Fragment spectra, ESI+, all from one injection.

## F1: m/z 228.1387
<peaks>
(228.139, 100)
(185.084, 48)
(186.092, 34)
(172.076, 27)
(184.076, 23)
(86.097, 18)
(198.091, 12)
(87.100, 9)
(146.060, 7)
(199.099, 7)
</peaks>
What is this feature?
The ion is best explained as C15H18NO+. tR 7.9 min.
Peak formulas, by exact mass: 228.139 = C15H18NO+ precursor; 199.099 = C13H13NO+•; 198.091 = C13H12NO+ (loss of C2H6); 186.092 = C12H12NO+ (loss of C3H6); 185.084 = C12H11NO+•; 184.076 = C12H10NO+ (loss of C3H8); 172.076 = C11H10NO+ (loss of C4H8); 146.060 = C9H8NO+ (loss of C6H10); 86.097 = C5H12N+

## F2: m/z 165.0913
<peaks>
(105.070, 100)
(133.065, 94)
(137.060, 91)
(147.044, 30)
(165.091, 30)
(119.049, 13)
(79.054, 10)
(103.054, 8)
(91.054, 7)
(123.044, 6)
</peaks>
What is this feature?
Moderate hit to Isoeugenol, CC=Cc1ccc(O)c(OC)c1; C10H12O2 as [M+H]+. The formula is firmer than the structure. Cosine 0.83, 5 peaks. tR 7.9 min.
Peak formulas, by exact mass: 165.091 = C10H13O2+ precursor; 137.060 = C8H9O2+ (loss of C2H4); 133.065 = C9H9O+ (loss of CH4O); 105.070 = C8H9+ (loss of C2H4O2)

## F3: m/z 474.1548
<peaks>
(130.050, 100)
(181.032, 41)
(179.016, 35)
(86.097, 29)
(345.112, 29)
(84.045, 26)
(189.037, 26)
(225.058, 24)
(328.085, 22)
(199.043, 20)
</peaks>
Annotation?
Likely formula C19H27N3O9S ([M+H]+, ion C19H28N3O9S+). tR 8.0 min.
Peak formulas, by exact mass: 345.112 = C14H21N2O6S+; 328.085 = C14H18NO6S+; 225.058 = C11H13O3S+; 199.043 = C9H11O3S+; 189.037 = C11H9OS+; 181.032 = C9H9O2S+; 179.016 = C9H7O2S+; 130.050 = C5H8NO3+; 86.097 = C5H12N+; 84.045 = C4H6NO+
Chance of each structure for C19H27N3O9S [M+H]+: 0.10 NC(CCC(=O)NC(CSc1cc(CCCO)cc(O)c1O)C(=O)NCC(=O)O)C(=O)O (in silico); 0.90 something else

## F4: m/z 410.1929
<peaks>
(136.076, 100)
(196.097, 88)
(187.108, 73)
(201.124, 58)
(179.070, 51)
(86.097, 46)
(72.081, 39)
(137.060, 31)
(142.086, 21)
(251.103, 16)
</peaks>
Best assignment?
Likely formula C19H27N3O7 ([M+H]+, ion C19H28N3O7+). tR 8.0 min.
Peak formulas, by exact mass: 251.103 = C12H15N2O4+; 201.124 = C9H17N2O3+; 196.097 = C10H14NO3+; 187.108 = C8H15N2O3+; 179.070 = C10H11O3+; 142.086 = C7H12NO2+; 137.060 = C8H9O2+; 136.076 = C8H10NO+; 86.097 = C5H12N+; 72.081 = C4H10N+

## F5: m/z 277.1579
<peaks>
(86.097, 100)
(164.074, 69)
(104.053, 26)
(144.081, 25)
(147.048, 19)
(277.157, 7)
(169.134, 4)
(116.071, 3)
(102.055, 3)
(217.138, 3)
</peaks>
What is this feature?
Likely formula C12H24N2O3S ([M+H]+, ion C12H25N2O3S+). Likely class: Carboxylic acids and derivatives. tR 8.0 min.
Peak formulas, by exact mass: 277.157 = C12H25N2O3S+ precursor; 164.074 = C6H14NO2S+; 147.048 = C6H11O2S+; 144.081 = C10H10N+; 104.053 = C4H10NS+; 86.097 = C5H12N+
Chance of each structure for C12H24N2O3S [M+H]+: 0.12 COC(=O)C(CCSC)NC(=O)C(N)CC(C)C (in silico); 0.88 something else

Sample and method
Organism: Solanum lycopersicum
Instrument: Q Exactive
Sample metadata: material: Locular Tissue; method: Scherzo column, positive ESI, Q Exactive; extract: methanol-water (1:1)
Data set: Tomato Endophyte Positive Mode
